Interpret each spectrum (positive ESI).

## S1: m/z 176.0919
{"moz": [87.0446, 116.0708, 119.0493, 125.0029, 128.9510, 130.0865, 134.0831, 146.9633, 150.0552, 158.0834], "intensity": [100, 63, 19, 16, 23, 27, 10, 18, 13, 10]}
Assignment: Ion C7H14NO4+, likely [M+H]+ of C7H13NO4; structure open. Class: Carboxylic acids and derivatives. Confidence 0.98. Retention time: 2.6 min.
Peak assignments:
130.0865 C6H12NO2+ (loss of CH2O2)
116.0708 C5H10NO2+ (loss of C2H4O2)
87.0446 C4H7O2+ (loss of C3H7NO2)

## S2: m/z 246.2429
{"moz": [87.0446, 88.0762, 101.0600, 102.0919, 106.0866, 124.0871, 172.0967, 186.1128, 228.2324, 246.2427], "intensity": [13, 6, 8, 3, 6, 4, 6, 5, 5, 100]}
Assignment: The ion is C14H32NO2+. Class: Fatty Acyls. Confidence 0.97. Retention time: 3.7 min.
Peak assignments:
246.2427 C14H32NO2+ (precursor)
228.2324 C14H30NO+ (loss of H2O)
101.0600 C5H9O2+
87.0446 C4H7O2+

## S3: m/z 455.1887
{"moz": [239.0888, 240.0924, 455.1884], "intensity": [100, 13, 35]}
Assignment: The ion is C20H32NaO10+. Class: Carboxylic acids and derivatives. Another ion of the same compound would help confirm this. Confidence 0.93. Retention time: 2.4 min.
Peak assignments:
455.1884 C20H32NaO10+ (precursor)
239.0888 C10H16NaO5+

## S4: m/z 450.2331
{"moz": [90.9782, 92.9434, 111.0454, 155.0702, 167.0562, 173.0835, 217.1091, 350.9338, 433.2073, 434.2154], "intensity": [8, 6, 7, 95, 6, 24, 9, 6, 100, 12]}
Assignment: The ion is C20H36NO10+. Class: Carboxylic acids and derivatives. Confidence 0.99. Retention time: 0.6 min.
Peak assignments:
434.2154 C20H34O10+•
433.2073 C20H33O10+ (loss of NH3)
173.0835 C11H11NO+•
167.0562 C5H11O6+
155.0702 C8H11O3+

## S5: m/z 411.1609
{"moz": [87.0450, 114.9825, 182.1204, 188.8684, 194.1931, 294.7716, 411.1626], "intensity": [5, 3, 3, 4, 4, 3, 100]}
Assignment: No confident match or formula. Retention time: 2.4 min.

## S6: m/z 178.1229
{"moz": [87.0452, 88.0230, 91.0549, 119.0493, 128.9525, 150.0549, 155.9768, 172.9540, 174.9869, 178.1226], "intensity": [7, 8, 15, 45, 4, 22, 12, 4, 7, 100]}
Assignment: The ion is C11H16NO+. Confidence 0.99. Retention time: 2.6 min.
Chance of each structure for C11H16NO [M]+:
[(E)-2-(4-hydroxyphenyl)ethenyl]-trimethylazanium, C[N+](C)(C)C=Cc1ccc(O)cc1, p=0.10
trimethyl(phenacyl)azanium, C[N+](C)(C)CC(=O)c1ccccc1, p=0.04
something else, p=0.86
Peak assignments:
178.1226 C11H16NO+ (precursor)
119.0493 C8H7O+ (loss of C3H9N)
91.0549 C7H7+ (loss of C4H9NO)

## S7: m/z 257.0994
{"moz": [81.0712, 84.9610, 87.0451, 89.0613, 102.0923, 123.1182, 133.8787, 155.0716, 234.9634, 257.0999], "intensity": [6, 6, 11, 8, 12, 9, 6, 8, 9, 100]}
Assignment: Unassigned. Retention time: 2.0 min.

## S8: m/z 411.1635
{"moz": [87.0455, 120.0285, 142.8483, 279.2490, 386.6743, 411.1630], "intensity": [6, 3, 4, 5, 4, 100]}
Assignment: Unassigned. Retention time: 2.3 min.

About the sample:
Source: Zea mays
Mass spectrometer: Q-Exactive
Method: Q-Exactive LC-MS/MS
Health: healthy
Title: 3D-Maize I
